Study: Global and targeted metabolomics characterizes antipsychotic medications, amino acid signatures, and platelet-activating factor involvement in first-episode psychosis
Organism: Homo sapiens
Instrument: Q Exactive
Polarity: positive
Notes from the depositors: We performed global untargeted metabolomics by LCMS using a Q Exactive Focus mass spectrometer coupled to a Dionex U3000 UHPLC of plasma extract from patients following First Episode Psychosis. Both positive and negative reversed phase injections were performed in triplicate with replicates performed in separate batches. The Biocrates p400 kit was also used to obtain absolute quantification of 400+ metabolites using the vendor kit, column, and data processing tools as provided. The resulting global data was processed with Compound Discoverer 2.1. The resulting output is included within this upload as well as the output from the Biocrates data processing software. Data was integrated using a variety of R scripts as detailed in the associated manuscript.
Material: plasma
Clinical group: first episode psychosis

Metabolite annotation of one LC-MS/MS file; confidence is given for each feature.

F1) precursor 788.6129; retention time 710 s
Very strong [over 50%]: m/z 86.096 [C5H12N+] 184.073 [C5H15NO4P+]
Strong [15 to 50%]: m/z 125.000 [C2H6O4P+]
Medium [4 to 15%]: m/z 60.081 [C3H10N+] 71.073 98.984 [H4O4P+] 185.077 788.612 [precursor]
Weak [up to 4%]: m/z 87.100 104.107
Result: PC 36:1, C44H86NO8P, [M+H]+; phosphatidylcholine by its class-specific fragments. Only the total of carbons and double bonds is known.

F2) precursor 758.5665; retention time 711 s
Very strong [over 50%]: m/z 184.073 [C5H15NO4P+]
Strong [15 to 50%]: m/z 86.096 [C5H12N+] 125.000 [C2H6O4P+]
Medium [4 to 15%]: m/z 60.081 [C3H10N+] 71.073 98.984 [H4O4P+] 758.567 [precursor]
Weak [up to 4%]: m/z 87.100 104.107 185.077
Result: Lipid: PC 34:2 (C42H80NO8P, [M+H]+). Only the total of carbons and double bonds is known.

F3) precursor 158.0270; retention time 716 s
Very strong [over 50%]: m/z 95.049 [C6H7O+ loss of HNOS]
Strong [15 to 50%]: m/z 50.016 [C4H2+•] 51.023 [C4H3+] 53.039 [C4H5+] 105.045 141.001
Medium [4 to 15%]: m/z 53.003 65.002 [C4HO+ loss of C2H7NOS] 77.039 [C6H5+ phenyl] 96.052
Result: [M+H]+, C6H7NO2S, NS(=O)(=O)c1ccccc1, Benzenesulfonamide [level 2]

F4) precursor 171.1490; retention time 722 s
Very strong [over 50%]: m/z 55.055 [C4H7+] 72.044 [C3H6NO+ loss of C6H13N]
Strong [15 to 50%]: m/z 89.071 [C3H9N2O+ loss of C6H10] 93.057 [C6H7N+•] 171.149 [precursor]
Medium [4 to 15%]: m/z 56.058 67.054 [C5H7+] 69.070 [C5H9+] 83.086 [C6H11+ loss of C3H8N2O] 91.924
Result: C9H19N2O+; most likely C9H18N2O as [M+H]+. No structure assigned. (p = 0.97).
Chance of each structure for C9H18N2O [M+H]+: 3-Cyclohexyl-1,1-dimethylurea, CN(C)C(=O)NC1CCCCC1: 40%; not listed: 60%

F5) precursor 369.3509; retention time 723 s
Very strong [over 50%]: m/z 369.351 [precursor]
Strong [15 to 50%]: m/z 55.055 [C4H7+] 67.054 [C5H7+] 79.054 [C6H7+] 81.070 [C6H9+] 91.054 [C7H7+] 95.085 [C7H11+] 109.101 [C8H13+] 147.117 [C11H15+] 161.132 [C12H17+]
Result: Composition C27H45+; not identified further. Likely class: Steroids and steroid derivatives. (p = 1.00)

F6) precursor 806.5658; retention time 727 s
Very strong [over 50%]: m/z 86.096 [C5H12N+] 184.073 [C5H15NO4P+]
Strong [15 to 50%]: m/z 125.000 [C2H6O4P+]
Medium [4 to 15%]: m/z 60.081 [C3H10N+] 71.073 98.984 [H4O4P+] 806.565 [precursor]
Weak [up to 4%]: m/z 91.924 104.107 185.077
Result: Lipid: PC 38:6 (C46H80NO8P, [M+H]+).

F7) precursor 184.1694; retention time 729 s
Very strong [over 50%]: m/z 184.169 [precursor]
Strong [15 to 50%]: m/z 55.055 [C4H7+]
Medium [4 to 15%]: m/z 56.965 57.070 [C4H9+] 57.935 69.070 [C5H9+] 84.960 86.096 [C5H12N+ loss of C6H10O] 98.984 137.971
Result: Composition C11H22NO+; not identified further. (p = 0.97)

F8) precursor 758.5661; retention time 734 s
Very strong [over 50%]: m/z 184.073 [C5H15NO4P+]
Strong [15 to 50%]: m/z 86.096 [C5H12N+] 125.000 [C2H6O4P+]
Medium [4 to 15%]: m/z 60.081 [C3H10N+] 71.073 98.984 [H4O4P+] 758.567 [precursor]
Weak [up to 4%]: m/z 87.100 104.107 185.077
Result: Fragments are those of a phosphatidylcholine. Mass fits PC 34:2, C42H80NO8P, as [M+H]+. Only the total of carbons and double bonds is known.

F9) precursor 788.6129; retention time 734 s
Very strong [over 50%]: m/z 184.073 [C5H15NO4P+]
Strong [15 to 50%]: m/z 86.096 [C5H12N+] 125.000 [C2H6O4P+]
Medium [4 to 15%]: m/z 60.081 [C3H10N+] 71.073 98.984 [H4O4P+] 185.077 788.611 [precursor]
Weak [up to 4%]: m/z 87.100 104.107
Result: Lipid: PC 36:1 (C44H86NO8P, [M+H]+).

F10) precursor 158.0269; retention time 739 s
Very strong [over 50%]: m/z 95.049 [C6H7O+ loss of HNOS]
Strong [15 to 50%]: m/z 50.016 [C4H2+•] 51.023 [C4H3+] 53.039 [C4H5+] 77.039 [C6H5+ phenyl] 105.045 141.000
Medium [4 to 15%]: m/z 53.003 65.002 [C4HO+ loss of C2H7NOS] 96.052
Result: Level 2: Benzenesulfonamide | C6H7NO2S | [M+H]+ | NS(=O)(=O)c1ccccc1

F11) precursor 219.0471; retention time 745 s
Very strong [over 50%]: m/z 51.023 [C4H3+] 95.049 [C6H7O+]
Strong [15 to 50%]: m/z 50.016 [C4H2+•] 53.039 [C4H5+] 141.000 [C6H5O2S+ loss of C6H6] 219.047 [precursor]
Medium [4 to 15%]: m/z 56.965 77.038 [C6H5+] 105.044 119.086
Result: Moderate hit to Diphenylsulfone, O=S(=O)(c1ccccc1)c1ccccc1; C12H10O2S as [M+H]+. The formula is firmer than the structure. (Benzenoids > Benzene and substituted derivatives)

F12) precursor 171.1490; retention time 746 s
Very strong [over 50%]: m/z 55.055 [C4H7+] 72.044 [C3H6NO+ loss of C6H13N] 89.071 [C3H9N2O+ loss of C6H10] 171.149 [precursor]
Strong [15 to 50%]: m/z 93.057 [C6H7N+•]
Medium [4 to 15%]: m/z 53.003 [C3HO+] 69.070 [C5H9+] 83.086 [C6H11+ loss of C3H8N2O] 91.924 95.049
Result: C9H19N2O+; most likely C9H18N2O as [M+H]+. No structure assigned. (p = 0.91).
Chance of each structure for C9H18N2O [M+H]+: 3-Cyclohexyl-1,1-dimethylurea, CN(C)C(=O)NC1CCCCC1: 29%; N,N,4,4,6-pentamethyl-5,6-dihydro-1,3-oxazin-2-amine, CC1CC(C)(C)N=C(N(C)C)O1: 3%; not listed: 68%
